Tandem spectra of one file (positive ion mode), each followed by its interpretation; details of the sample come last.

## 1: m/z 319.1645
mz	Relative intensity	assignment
106.0635	191	C7H8N+
120.0790	62	C8H10N+ loss of C9H13NO4
122.0772	58
124.0381	83	C6H6NO2+ loss of C11H17NO2
125.0609	59
128.0458	65
130.0624	76
132.0827	59
133.0880	54
134.0588	132	C8H8NO+ loss of C9H15NO3
135.0674	205
136.0741	119	C8H10NO+ loss of C9H13NO3
140.0724	61
148.0745	994	C9H10NO+ loss of C8H13NO3
149.0827	245
160.1171	56
161.1379	63
166.0851	990	C9H12NO2+ loss of C8H11NO2
176.0677	294
194.0816	999	C10H12NO3+ loss of C7H11NO
195.0826	164
202.0127	73
215.9494	61
231.1487	56	C14H19N2O+ loss of C3H4O3
247.7546	67
255.0697	63
257.1335	62
273.1580	74	C16H21N2O2+ loss of CH2O2
ID: C17H23N2O4+; most likely C17H22N2O4 as [M+H]+. No structure assigned. Confidence 0.84. RT 3.8 min.

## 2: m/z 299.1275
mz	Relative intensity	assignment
93.0683	61	C7H9+
98.0567	66
105.0685	122	C8H9+ loss of C10H10O4
107.0493	999	C7H7O+ loss of C11H12O3
108.0530	64
117.0700	131	C9H9+ loss of C9H10O4
133.0642	324	C9H9O+ loss of C9H10O3
145.0646	501	C10H9O+ loss of C8H10O3
146.0634	86
150.0870	55
154.1584	54
155.0586	59
172.0517	59
180.0258	57
181.0944	54
208.1299	57
210.0501	55
211.0718	57
211.1281	61
217.1006	94	C17H13+ loss of CH6O4
226.0065	73
235.1180	109
246.0987	79
248.0838	61
250.9798	53
256.1321	65
261.0894	59
263.1044	109	C18H15O2+ loss of 2 H2O
ID: Composition C18H19O4+; not identified further. Confidence 1.00. RT 4.4 min.
Structure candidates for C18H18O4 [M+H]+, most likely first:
- Enterolactone, O=C1OCC(Cc2cccc(O)c2)C1Cc1cccc(O)c1: 0.09
- 3,4-bis[(4-hydroxyphenyl)methyl]oxolan-2-one, O=C1OCC(Cc2ccc(O)cc2)C1Cc1ccc(O)cc1: 0.07
- something else: 0.84

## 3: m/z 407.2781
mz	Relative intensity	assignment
145.1010	228	C11H13+
147.1162	241	C11H15+
157.0988	170
159.1162	159	C12H15+
163.1100	112	C11H15O+
169.0985	109
171.1155	158	C13H15+
183.1142	143
185.1314	135	C14H17+
197.1322	327	C15H17+
199.1477	200	C15H19+
209.1314	176	C16H17+ loss of C8H22O5
211.1465	216	C16H19+ loss of C8H20O5
213.1630	594	C16H21+ loss of C8H18O5
225.1626	182
227.1430	142
231.1731	115	C16H23O+ loss of C8H16O4
243.1369	731
244.1408	127
271.1705	107
285.1831	131
307.2409	736	C23H31+ loss of CH8O5
308.2434	129
335.2355	332	C24H31O+ loss of H8O4
336.2396	107
353.2474	999	C24H33O2+ loss of 3 H2O
354.2493	187
371.2596	151
ID: [M+H]+, C24H38O5, CC(CCC(=O)O)C1CCC2C3C(O)CC4CC(O)CCC4(C)C3CC(=O)C12C, 3-alpha-7-beta-12-keto [level 2] No standard was run, so an isomer is possible. Class: Lipids and lipid-like molecules / Steroids and steroid derivatives. RT 4.9 min.

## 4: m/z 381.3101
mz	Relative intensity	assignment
111.0794	80	C7H11O+
117.0692	94	C9H9+
119.0861	82	C9H11+
131.0868	128
135.0797	142	C9H11O+
147.0790	151	C10H11O+
149.0937	93
151.0748	332	C9H11O2+
152.0779	91
163.0756	652	C10H11O2+
163.1122	107	C11H15O+
165.0907	173	C10H13O2+
171.1146	71
175.1099	185	C12H15O+
177.0909	154	C11H13O2+
187.1146	157
194.1149	118
229.1923	170
247.2049	244	C17H27O+ loss of C5H14N2O2
257.1884	257
275.1985	383
276.2055	83
292.2295	439
318.2773	86	C21H36NO+ loss of CH5NO2
346.2739	999	C22H36NO2+ loss of H2O + NH3
347.2775	170
363.2982	747	C22H39N2O2+ loss of H2O
364.3007	215
ID: Tentative composition C22H41N2O3+. Confidence 0.55. RT 5.1 min.

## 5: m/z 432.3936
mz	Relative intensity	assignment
109.0996	64	C8H13+
125.0915	74
147.1151	209	C11H15+
149.0641	88
151.0749	66
157.1002	313	C12H13+
171.0299	71
171.1149	185	C13H15+
203.1432	61	C14H19O+
203.1749	62
211.0323	88
211.1395	99
225.0728	65
226.0116	87
246.1868	64
309.0350	73
311.2920	80
336.6645	73
344.2942	999	C23H38NO+ loss of C4H12N2
345.2937	222
357.2222	77
374.2993	63
397.1396	69
412.3278	63
413.2296	63
415.3678	208	C27H47N2O+ loss of NH3
430.2725	69
432.3882	89	C27H50N3O+ precursor
ID: Composition C27H50N3O+; not identified further. Confidence 0.95. RT 5.5 min.

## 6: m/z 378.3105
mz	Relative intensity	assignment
95.0609	98	C5H7N2+
105.0689	22
109.0759	28
113.0332	17
121.0731	17
124.0958	21
129.1047	17
133.1014	18
135.1170	17
147.1152	39
149.1027	19
161.1353	20
166.0852	21
184.1212	19
240.2650	32
262.1886	18
301.1936	19
303.2841	27
305.2940	999	C20H37N2+ loss of C2H3NO2
306.2978	165
307.3072	25
317.2939	43	C21H37N2+ loss of CH3NO2
332.3047	456	C21H38N3+ loss of CH2O2
333.3117	70
334.3189	157	C21H40N3+ loss of CO2
335.3221	29
358.2871	26
378.3089	336	C22H40N3O2+ precursor
ID: C22H40N3O2+; most likely C22H39N3O2 as [M+H]+. No structure assigned. Likely class: Carboxylic acids and derivatives. Confidence 0.95. RT 5.5 min.
Structure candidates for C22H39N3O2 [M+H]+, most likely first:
- CCCCCCCCCCCCCCCC1NC(C(=O)O)Cc2[nH]cnc21 (in silico): 0.19
- something else: 0.81

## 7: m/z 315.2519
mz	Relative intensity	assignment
81.0704	380	C6H9+
91.0584	134
93.0699	360	C7H9+
95.0863	999	C7H11+
97.0639	158	C6H9O+
105.0705	513	C8H9+
107.0855	256	C8H11+
109.1011	838	C8H13+
110.1040	146
119.0847	321	C9H11+ loss of C9H24O4
121.1011	351	C9H13+ loss of C9H22O4
123.0812	120	C8H11O+ loss of C10H24O3
123.1154	275	C9H15+ loss of C9H20O4
131.0859	468	C10H11+ loss of C8H24O4
133.1015	202	C10H13+ loss of C8H22O4
135.0804	89	C9H11O+ loss of C9H24O3
135.1169	434	C10H15+ loss of C8H20O4
137.1305	94
145.1013	254	C11H13+ loss of C7H22O4
147.1158	323	C11H15+ loss of C7H20O4
159.1180	273
161.1305	278	C12H17+ loss of C6H18O4
173.1286	145
175.1502	89
177.1280	114
187.1450	169
261.2191	308	C18H29O+ loss of 3 H2O
279.2353	143
ID: C18H35O4+; most likely C18H34O4 as [M+H]+. No structure assigned. Confidence 0.86. RT 5.6 min.

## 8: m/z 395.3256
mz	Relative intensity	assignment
84.0794	12
109.0762	29
111.1184	12
124.0642	23
138.9666	12
147.1147	17
161.1315	13
167.1055	12
175.0020	12
201.1611	15
213.0488	15
222.1562	13
233.2005	28
261.2296	15
317.2929	43	C21H37N2+ loss of C2H6O3
319.2983	12
331.3090	39
332.3094	26
347.3053	771	C22H39N2O+ loss of CH4O2
348.3071	111
349.3093	27
359.3068	164	C23H39N2O+ loss of 2 H2O
377.1974	13
377.3147	999	C23H41N2O2+ loss of H2O
378.3185	196
379.3233	44
380.3222	12
395.3276	48	C23H43N2O3+ precursor
ID: C23H43N2O3+; most likely C23H42N2O3 as [M+H]+. No structure assigned. Confidence 0.96. RT 6.0 min.

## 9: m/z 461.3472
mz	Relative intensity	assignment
93.0704	36	C7H9+
95.0865	31
105.0688	65	C8H9+
112.0840	32
114.1028	41	C5H12N3+
115.0872	44	C5H11N2O+
116.0700	151	C5H10NO2+
119.0859	38	C9H11+
121.1009	53	C9H13+
130.0954	50
133.0991	39
147.1039	35
147.1166	54	C11H15+
158.0910	326	C6H12N3O2+
161.1342	37
175.1171	407	C6H15N4O2+
176.1220	40
189.1645	39
201.1599	35
203.1769	36	C15H23+
215.1779	47
287.2405	64
344.2880	36
402.3001	140	C25H40NO3+ loss of CH5N3
403.2986	47
443.3286	45
444.3187	38	C26H42N3O3+ loss of NH3
461.3480	999	C26H45N4O3+ precursor
ID: Tentative: FA 20:4 amide of arginine (C26H44N4O3, [M+H]+). Class: N-acyl amide. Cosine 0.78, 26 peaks. RT 6.1 min.

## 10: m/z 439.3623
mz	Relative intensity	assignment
83.0854	28	C6H11+
112.0854	78	C5H10N3+
114.1012	43	C5H12N3+
115.0857	32	C5H11N2O+
116.0707	94	C5H10NO2+
123.1150	25
130.0947	82
133.0986	26
149.1291	29	C6H17N2O2+
157.1105	27
158.0921	324	C6H12N3O2+
159.0947	53
175.1171	351	C6H15N4O2+
175.1456	47
185.1318	27	C14H17+
189.1639	56	C14H21+
199.1500	26
203.1812	40
265.2472	30
336.3285	43
376.3269	23
379.3309	54	C23H43N2O2+ loss of CH4N2O
380.3155	294	C23H42NO3+ loss of CH5N3
381.3347	28
421.3494	25	C24H45N4O2+ loss of H2O
422.3372	194	C24H44N3O3+ loss of NH3
423.3386	51
439.3645	999	C24H47N4O3+ precursor
ID: C24H47N4O3+; most likely C24H46N4O3 as [M+H]+. No structure assigned. Likely class: Carboxylic acids and derivatives. Confidence 0.96. RT 6.3 min.

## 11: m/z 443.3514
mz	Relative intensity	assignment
95.0858	151	C7H11+
109.1006	225	C8H13+
110.0666	150
119.0860	263	C9H11+
121.1008	343	C9H13+
133.0991	393
135.1163	167	C10H15+
145.0983	163
147.1171	392	C11H15+
149.1340	250
150.1347	143
163.1460	231
171.1155	158	C13H15+
173.1325	146	C13H17+
175.1102	191	C12H15O+
175.1487	395	C13H19+
177.1628	518	C13H21+
187.1491	231
189.1621	462	C14H21+
191.1808	172
203.1763	227
205.1604	189
217.1555	146
231.1720	420	C16H23O+
249.1846	999	C16H25O2+ loss of C13H22O
250.1875	159
407.3291	200	C29H43O+ loss of 2 H2O
425.3396	443	C29H45O2+ loss of H2O
ID: C29H47O3+; most likely C29H46O3 as [M+H]+. No structure assigned. Confidence 0.87. RT 6.5 min.

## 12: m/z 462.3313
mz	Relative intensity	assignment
95.0864	167
105.0698	262	C8H9+
107.0849	199	C8H11+
113.0709	407	C5H9N2O+
117.0685	236	C9H9+
119.0847	556	C9H11+
121.0999	174	C9H13+
129.0708	116
131.0845	325	C10H11+
133.1008	384	C10H13+
135.1181	177
145.1004	229	C11H13+
147.1152	330	C11H15+
149.0971	160
157.1010	207	C12H13+
159.0767	999	C6H11N2O3+
159.1169	234	C12H15+
161.1308	231	C12H17+
165.0544	167	C9H9O3+
171.1180	226
175.1472	141	C13H19+
185.1313	315	C14H17+
189.1662	336
203.1788	336	C15H23+
245.2285	110
259.2389	108
269.2249	456	C20H29+ loss of C6H15N3O4
287.2367	345	C20H31O+ loss of C6H13N3O3
ID: C26H44N3O4+; most likely C26H43N3O4 as [M+H]+. No structure assigned. Confidence 0.93. RT 6.6 min.

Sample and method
Species: Mus musculus
Acquired on: impact
Extract: methanol-water (1:1)
Health: healthy
Method: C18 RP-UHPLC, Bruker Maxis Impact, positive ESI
Material: caecum tissue
Study: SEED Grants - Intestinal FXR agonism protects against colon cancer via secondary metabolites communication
